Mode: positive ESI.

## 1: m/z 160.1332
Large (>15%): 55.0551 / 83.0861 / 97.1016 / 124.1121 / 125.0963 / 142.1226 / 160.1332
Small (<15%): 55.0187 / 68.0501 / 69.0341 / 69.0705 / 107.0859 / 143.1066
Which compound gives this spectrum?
Level 2: Pregabalin | C8H17NO2 | [M+H]+ | CC(C)CC(CN)CC(=O)O. Retention 291 s.
Peak formulas, by exact mass: 160.1332: C8H18NO2+ precursor; 143.1066: C8H15O2+ (NH3 lost); 142.1226: C8H16NO+ (H2O lost); 125.0963: C8H13O+ (H2O + NH3 lost); 124.1121: C8H14N+ (2 H2O lost); 107.0859: C8H11+ (2 H2O + NH3 lost); 97.1016: C7H13+ (CH5NO2 lost); 83.0861: C6H11+ (C2H7NO2 lost); 69.0705: C5H9+ (C3H9NO2 lost); 69.0341: C4H5O+ (C4H13NO lost); 68.0501: C4H6N+ (C4H12O2 lost); 55.0551: C4H7+ (C4H11NO2 lost); 55.0187: C3H3O+ (C5H15NO lost)

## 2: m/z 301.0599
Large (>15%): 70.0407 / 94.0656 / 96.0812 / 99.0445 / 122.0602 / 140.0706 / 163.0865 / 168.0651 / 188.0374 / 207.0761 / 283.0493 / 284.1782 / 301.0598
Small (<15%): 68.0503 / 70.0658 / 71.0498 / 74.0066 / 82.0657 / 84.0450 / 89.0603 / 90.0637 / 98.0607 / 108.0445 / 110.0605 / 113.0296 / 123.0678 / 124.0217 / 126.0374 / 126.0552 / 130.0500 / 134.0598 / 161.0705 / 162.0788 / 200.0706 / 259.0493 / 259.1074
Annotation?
Level 3: C10H12N4O5S | [M+H]+ | Tazobactam or isomer | CC1(Cn2ccnn2)C(C(=O)O)N2C(=O)CC2S1(=O)=O. Belongs to Organic acids and derivatives > Carboxylic acids and derivatives. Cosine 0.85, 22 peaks. Retention 292 s.
Peak formulas, by exact mass: 301.0598: C10H13N4O5S+ precursor; 188.0374: C7H10NO3S+ (C3H3N3O2 lost); 163.0865: C9H11N2O+ (CH2N2O4S lost); 140.0706: C7H10NO2+ (C3H3N3O3S lost); 126.0552: C6H8NO2+ (C4H5N3O3S lost); 126.0374: C6H8NS+ (C4H5N3O5 lost); 123.0678: C5H7N4+ (C5H6O5S lost); 122.0602: C7H8NO+ (C3H5N3O4S lost); 110.0605: C6H8NO+ (C4H5N3O4S lost); 99.0445: C5H7O2+; 96.0812: C6H10N+; 94.0656: C6H8N+; 74.0066: C2H4NS+; 71.0498: C4H7O+; 70.0658: C4H8N+; 68.0503: C4H6N+

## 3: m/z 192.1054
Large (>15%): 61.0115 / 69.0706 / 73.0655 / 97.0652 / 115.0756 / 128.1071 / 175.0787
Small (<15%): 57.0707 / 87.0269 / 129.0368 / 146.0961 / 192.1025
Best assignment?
Ion formula C8H18NO2S+; adduct and structure open. (p = 0.99). Retention 296 s.
Peak formulas, by exact mass: 175.0787: C8H15O2S+ (NH3 lost); 128.1071: C7H14NO+ (CH4OS lost); 115.0756: C6H11O2+ (C2H7NS lost); 97.0652: C6H9O+ (C2H9NOS lost); 87.0269: C4H7S+ (C4H11NO2 lost); 73.0655: C4H9O+ (C4H9NOS lost); 69.0706: C5H9+ (C3H9NO2S lost); 61.0115: C2H5S+ (C6H13NO2 lost)
Chance of each structure for C8H17NO2S [M+H]+: 0.16 6-(2-aminoethylsulfanyl)hexanoic acid, NCCSCCCCCC(=O)O; 0.05 O=C(O)CCCCCNCCS (in silico); 0.79 none of these

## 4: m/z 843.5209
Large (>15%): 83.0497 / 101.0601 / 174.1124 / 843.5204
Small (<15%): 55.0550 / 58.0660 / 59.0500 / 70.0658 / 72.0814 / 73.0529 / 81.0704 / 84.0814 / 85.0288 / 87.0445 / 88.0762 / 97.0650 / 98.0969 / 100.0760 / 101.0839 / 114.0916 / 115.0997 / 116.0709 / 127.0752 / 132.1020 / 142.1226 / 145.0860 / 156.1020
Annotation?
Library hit: Spiramycin; C43H74N2O14; [M+H]+; COC1C(O)CC(=O)OC(C)CC=CC=CC(OC2CCC(N(C)C)C(C)O2)C(C)CC(CC=O)C1OC1OC(C)C(OC2CC(C)(O)C(O)C(C)O2)C(N(C)C)C1O. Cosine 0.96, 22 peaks. Retention 307 s.
Peak formulas, by exact mass: 843.5204: C43H75N2O14+ precursor; 174.1124: C8H16NO3+; 156.1020: C8H14NO2+; 145.0860: C7H13O3+ (piece *C1CC(C)(O)C(O)C(C)O1); 142.1226: C8H16NO+ (piece *C1CCC(N(C)C)C(C)O1); 132.1020: C6H14NO2+; 127.0752: C7H11O2+; 116.0709: C5H10NO2+; 114.0916: C6H12NO+; 101.0601: C5H9O2+; 100.0760: C5H10NO+; 98.0969: C6H12N+; 97.0650: C6H9O+; 88.0762: C4H10NO+; 87.0445: C4H7O2+; 85.0288: C4H5O2+; 84.0814: C5H10N+; 83.0497: C5H7O+; 81.0704: C6H9+; 59.0500: C3H7O+

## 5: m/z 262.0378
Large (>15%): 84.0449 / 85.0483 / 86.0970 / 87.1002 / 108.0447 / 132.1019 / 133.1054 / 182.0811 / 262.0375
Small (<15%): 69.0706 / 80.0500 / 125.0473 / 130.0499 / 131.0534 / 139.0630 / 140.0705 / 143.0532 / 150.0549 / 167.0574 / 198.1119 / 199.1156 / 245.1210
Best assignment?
Ion C9H12NO6S+, likely [M+H]+ of C9H11NO6S; structure open. Likely class: Organic sulfuric acids and derivatives. (p = 0.99). Retention 293 s.
Peak formulas, by exact mass: 262.0375: C9H12NO6S+ precursor; 182.0811: C9H12NO3+ (SO3 lost); 140.0705: C7H10NO2+ (C2H2O4S lost); 131.0534: C6H11OS+ (C3HNO5 lost); 130.0499: C5H8NO3+ (C4H4O3S lost); 108.0447: C6H6NO+ (C3H6O5S lost); 84.0449: C4H6NO+ (C5H6O5S lost)
Chance of each structure for C9H11NO6S [M+H]+: 0.47 (4-acetamido-2-methoxyphenyl) hydrogen sulfate, COc1cc(NC(C)=O)ccc1OS(=O)(=O)O; 0.06 COc1ccc(NC(C)=O)cc1OS(=O)(=O)O (in silico); 0.47 none of these

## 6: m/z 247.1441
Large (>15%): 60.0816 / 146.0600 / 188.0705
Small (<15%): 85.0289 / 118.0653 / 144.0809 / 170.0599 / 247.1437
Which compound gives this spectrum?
Ion formula C14H19N2O2+; adduct and structure open. Likely class: Carboxylic acids and derivatives. (p = 1.00). Retention 299 s.
Peak formulas, by exact mass: 247.1437: C14H19N2O2+ precursor; 188.0705: C11H10NO2+ (C3H9N lost); 146.0600: C9H8NO+ (C5H11NO lost); 144.0809: C10H10N+ (C4H9NO2 lost); 118.0653: C8H8N+ (C6H11NO2 lost); 60.0816: C3H10N+ (C11H9NO2 lost)

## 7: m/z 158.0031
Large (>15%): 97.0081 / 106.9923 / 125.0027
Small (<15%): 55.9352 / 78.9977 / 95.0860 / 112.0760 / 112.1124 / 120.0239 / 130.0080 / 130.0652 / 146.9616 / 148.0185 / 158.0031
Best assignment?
No annotation. Retention 305 s.

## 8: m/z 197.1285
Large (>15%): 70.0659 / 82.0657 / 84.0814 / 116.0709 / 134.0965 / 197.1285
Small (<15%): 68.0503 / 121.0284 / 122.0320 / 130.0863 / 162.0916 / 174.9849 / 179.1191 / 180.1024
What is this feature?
Ion formula C10H17N2O2+; adduct and structure open. Likely class: Carboxylic acids and derivatives. (p = 1.00). Retention 294 s.
Peak formulas, by exact mass: 197.1285: C10H17N2O2+ precursor; 162.0916: C10H12NO+ (H2O + NH3 lost); 134.0965: C9H12N+ (CH5NO2 lost); 130.0863: C6H12NO2+ (C4H5N lost); 116.0709: C5H10NO2+ (C5H7N lost); 84.0814: C5H10N+ (C5H7NO2 lost); 82.0657: C5H8N+ (C5H9NO2 lost); 70.0659: C4H8N+ (C6H9NO2 lost)

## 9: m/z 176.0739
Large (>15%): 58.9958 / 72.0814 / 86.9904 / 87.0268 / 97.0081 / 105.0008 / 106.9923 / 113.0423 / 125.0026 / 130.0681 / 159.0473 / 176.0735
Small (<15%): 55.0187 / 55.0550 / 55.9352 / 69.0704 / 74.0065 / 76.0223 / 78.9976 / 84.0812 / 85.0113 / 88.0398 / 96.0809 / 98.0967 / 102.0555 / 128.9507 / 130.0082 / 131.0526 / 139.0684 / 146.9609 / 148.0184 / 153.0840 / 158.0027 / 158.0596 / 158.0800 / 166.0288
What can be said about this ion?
Ion C7H14NO2S+, likely [M+H]+ of C7H13NO2S; structure open. Likely class: Carboxylic acids and derivatives. (p = 0.98). Retention 290 s.
Peak formulas, by exact mass: 176.0735: C7H14NO2S+ precursor; 159.0473: C7H11O2S+ (NH3 lost); 130.0681: C6H12NS+ (CH2O2 lost); 113.0423: C6H9S+ (CH5NO2 lost); 105.0008: C3H5O2S+ (C4H9N lost); 98.0967: C6H12N+ (CH2O2S lost); 88.0398: C3H6NO2+ (C4H8S lost); 87.0268: C4H7S+ (C3H7NO2 lost); 86.9904: C3H3OS+ (C4H11NO lost); 85.0113: C4H5S+ (C3H9NO2 lost); 76.0223: C2H6NS+ (C5H8O2 lost); 72.0814: C4H10N+ (C3H4O2S lost); 58.9958: C2H3S+ (C5H11NO2 lost); 55.0187: C3H3O+ (C4H11NOS lost)
Chance of each structure for C7H13NO2S [M+H]+: 0.42 2-propyl-1,3-thiazolidine-4-carboxylic acid, CCCC1NC(C(=O)O)CS1; 0.15 2-propan-2-yl-1,3-thiazolidine-4-carboxylic acid, CC(C)C1NC(C(=O)O)CS1; 0.43 none of these

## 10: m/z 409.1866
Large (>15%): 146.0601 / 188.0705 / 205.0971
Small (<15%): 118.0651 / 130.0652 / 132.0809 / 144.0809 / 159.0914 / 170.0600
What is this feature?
Ion formula C22H25N4O4+; adduct and structure open. Likely class: Indoles and derivatives. (p = 0.99). Retention 291 s.
Peak formulas, by exact mass: 205.0971: C11H13N2O2+; 188.0705: C11H10NO2+; 170.0600: C11H8NO+; 159.0914: C10H11N2+; 146.0601: C9H8NO+; 144.0809: C10H10N+; 132.0809: C9H10N+; 118.0651: C8H8N+

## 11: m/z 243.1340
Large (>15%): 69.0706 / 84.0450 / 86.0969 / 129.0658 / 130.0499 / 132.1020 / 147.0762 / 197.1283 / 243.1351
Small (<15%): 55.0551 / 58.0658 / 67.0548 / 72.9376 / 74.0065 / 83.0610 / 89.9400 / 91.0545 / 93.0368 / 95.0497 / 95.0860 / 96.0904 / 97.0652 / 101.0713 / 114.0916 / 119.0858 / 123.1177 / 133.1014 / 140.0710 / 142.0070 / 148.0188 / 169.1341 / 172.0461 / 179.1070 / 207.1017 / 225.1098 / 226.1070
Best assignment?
Ion formula C11H19N2O4+; adduct and structure open. (p = 1.00). Retention 307 s.
Peak formulas, by exact mass: 243.1351: C11H19N2O4+ precursor; 197.1283: C10H17N2O2+ (CH2O2 lost); 147.0762: C5H11N2O3+ (C6H8O lost); 132.1020: C6H14NO2+ (C5H5NO2 lost); 130.0499: C5H8NO3+ (C6H11NO lost); 129.0658: C5H9N2O2+ (C6H10O2 lost); 114.0916: C6H12NO+ (C5H7NO3 lost); 101.0713: C4H9N2O+ (C7H10O3 lost); 97.0652: C6H9O+ (C5H10N2O3 lost); 95.0860: C7H11+ (C4H8N2O4 lost); 86.0969: C5H12N+ (C6H7NO4 lost); 84.0450: C4H6NO+ (C7H13NO3 lost); 83.0610: C4H7N2+ (C7H12O4 lost); 69.0706: C5H9+ (C6H10N2O4 lost)

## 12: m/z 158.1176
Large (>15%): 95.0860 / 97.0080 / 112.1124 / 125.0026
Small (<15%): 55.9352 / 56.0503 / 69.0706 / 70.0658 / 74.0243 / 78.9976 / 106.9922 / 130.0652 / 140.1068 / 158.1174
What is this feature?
Ion formula C8H16NO2+; adduct and structure open. Likely class: Carboxylic acids and derivatives. (p = 0.99). Retention 293 s.
Peak formulas, by exact mass: 158.1174: C8H16NO2+ precursor; 140.1068: C8H14NO+ (H2O lost); 112.1124: C7H14N+ (CH2O2 lost); 95.0860: C7H11+ (CH5NO2 lost); 74.0243: C2H4NO2+ (C6H12 lost); 69.0706: C5H9+ (C3H7NO2 lost); 56.0503: C3H6N+ (C5H10O2 lost)
Chance of each structure for C8H15NO2 [M+H]+: 0.28 2-aminooct-5-enoic acid, CCC=CCCC(N)C(=O)O; 0.04 5-propylpyrrolidine-2-carboxylic acid, CCCC1CCC(C(=O)O)N1; 0.68 none of these

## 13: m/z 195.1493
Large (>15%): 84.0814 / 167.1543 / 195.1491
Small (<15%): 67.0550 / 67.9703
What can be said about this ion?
Ion formula C11H19N2O+; adduct and structure open. (p = 0.99). Retention 298 s.
Peak formulas, by exact mass: 195.1491: C11H19N2O+ precursor; 167.1543: C10H19N2+ (CO lost); 84.0814: C5H10N+ (C6H9NO lost); 67.0550: C5H7+ (C6H12N2O lost)

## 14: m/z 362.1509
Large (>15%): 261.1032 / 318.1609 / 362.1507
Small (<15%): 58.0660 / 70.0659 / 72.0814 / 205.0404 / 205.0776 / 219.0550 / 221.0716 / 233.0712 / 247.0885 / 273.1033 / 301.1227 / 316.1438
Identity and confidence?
[M+H]+ of Levofloxacin (C18H20FN3O4); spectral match. CC1COc2c(N3CCN(C)CC3)c(F)cc3c(=O)c(C(=O)O)cn1c23. Retention 298 s.
Peak formulas, by exact mass: 362.1507: C18H21FN3O4+ precursor; 273.1033: C18H13N2O+ (H8FNO3 lost); 261.1032: C17H13N2O+ (CH8FNO3 lost); 247.0885: C13H12FN2O2+ (C5H9NO2 lost); 233.0712: C15H9N2O+ (C3H12FNO3 lost); 205.0776: C11H10FN2O+ (C7H11NO3 lost); 72.0814: C4H10N+; 70.0659: C4H8N+; 58.0660: C3H8N+

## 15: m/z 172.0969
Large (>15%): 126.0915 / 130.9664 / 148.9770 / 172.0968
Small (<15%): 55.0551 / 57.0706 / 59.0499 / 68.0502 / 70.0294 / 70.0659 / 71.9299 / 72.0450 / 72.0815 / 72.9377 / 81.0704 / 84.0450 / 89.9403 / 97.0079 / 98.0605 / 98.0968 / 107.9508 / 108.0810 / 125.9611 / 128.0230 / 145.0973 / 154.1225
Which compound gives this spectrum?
Ion formula C8H14NO3+; adduct and structure open. (p = 0.99). Retention 304 s.
Peak formulas, by exact mass: 172.0968: C8H14NO3+ precursor; 126.0915: C7H12NO+ (CH2O2 lost); 108.0810: C7H10N+ (CH2O2 + H2O lost); 98.0968: C6H12N+ (C2H2O3 lost); 98.0605: C5H8NO+ (C3H6O2 lost); 72.0815: C4H10N+ (C4H4O3 lost); 70.0659: C4H8N+ (C4H6O3 lost); 70.0294: C3H4NO+ (C5H10O2 lost); 68.0502: C4H6N+ (C4H8O3 lost); 59.0499: C3H7O+ (C5H7NO2 lost)

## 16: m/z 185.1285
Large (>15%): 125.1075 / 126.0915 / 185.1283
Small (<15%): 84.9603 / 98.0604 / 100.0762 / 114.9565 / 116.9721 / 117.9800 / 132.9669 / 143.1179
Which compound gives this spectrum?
Ion formula C9H17N2O2+; adduct and structure open. (p = 0.90). Retention 294 s.
Peak formulas, by exact mass: 185.1283: C9H17N2O2+ precursor; 143.1179: C7H15N2O+ (C2H2O lost); 126.0915: C7H12NO+ (C2H5NO lost); 125.1075: C7H13N2+ (C2H4O2 lost); 100.0762: C5H10NO+ (C4H7NO lost); 98.0604: C5H8NO+ (C4H9NO lost)

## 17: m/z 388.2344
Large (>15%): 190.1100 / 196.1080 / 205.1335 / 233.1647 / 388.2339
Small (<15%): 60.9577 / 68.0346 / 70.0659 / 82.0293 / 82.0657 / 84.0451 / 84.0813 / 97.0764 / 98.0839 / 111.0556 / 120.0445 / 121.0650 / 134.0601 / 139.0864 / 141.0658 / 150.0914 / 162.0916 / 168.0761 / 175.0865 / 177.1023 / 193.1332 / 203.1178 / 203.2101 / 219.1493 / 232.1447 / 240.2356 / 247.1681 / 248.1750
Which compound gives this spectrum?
urapidil, COc1ccccc1N1CCN(CCCNc2cc(=O)n(C)c(=O)n2C)CC1; C20H29N5O3, [M+H]+. No standard was run. Likely class: Diazinanes. (p = 1.00). Retention 305 s.
Peak formulas, by exact mass: 388.2339: C20H30N5O3+ precursor; 247.1681: C14H21N3O+•; 219.1493: C13H19N2O+ (piece *CCN1CCN(c2ccccc2OC)CC1); 205.1335: C12H17N2O+ (piece *CN1CCN(c2ccccc2OC)CC1); 203.1178: C12H15N2O+ (C8H15N3O2 lost); 196.1080: C9H14N3O2+ (piece *CCCNc1cc(=O)n(C)c(=O)n1C); 190.1100: C9H12N5+ (C11H18O3 lost); 162.0916: C10H12NO+; 150.0914: C9H12NO+; 141.0658: C6H9N2O2+ (piece *c1cc(=O)n(C)c(=O)n1C); 139.0864: C7H11N2O+; 134.0601: C8H8NO+; 84.0813: C5H10N+; 84.0451: C4H6NO+; 82.0657: C5H8N+; 70.0659: C4H8N+
Chance of each structure for C20H29N5O3 [M+H]+: 1.00 urapidil, COc1ccccc1N1CCN(CCCNc2cc(=O)n(C)c(=O)n2C)CC1; 0.00 none of these

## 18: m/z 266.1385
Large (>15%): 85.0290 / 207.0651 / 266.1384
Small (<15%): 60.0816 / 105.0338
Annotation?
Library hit: Benzoyl-carnitine; C14H20NO4; [M]+; C[N+](C)(C)CC(CC(=O)O)OC(=O)c1ccccc1. Class: Benzenoids / Benzene and substituted derivatives. Retention 299 s.
Peak formulas, by exact mass: 266.1384: C14H20NO4+ precursor; 207.0651: C11H11O4+ (piece *CC(CC(=O)O)OC(=O)c1ccccc1); 105.0338: C7H5O+ benzoyl; 85.0290: C4H5O2+ acylcarnitine marker; 60.0816: C3H10N+ protonated trimethylamine

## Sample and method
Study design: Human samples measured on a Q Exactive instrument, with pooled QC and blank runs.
Sample metadata: run type: pooled QC; method: Q Exactive
Dataset: data grenoble-08-06-2020-blabla
Accession: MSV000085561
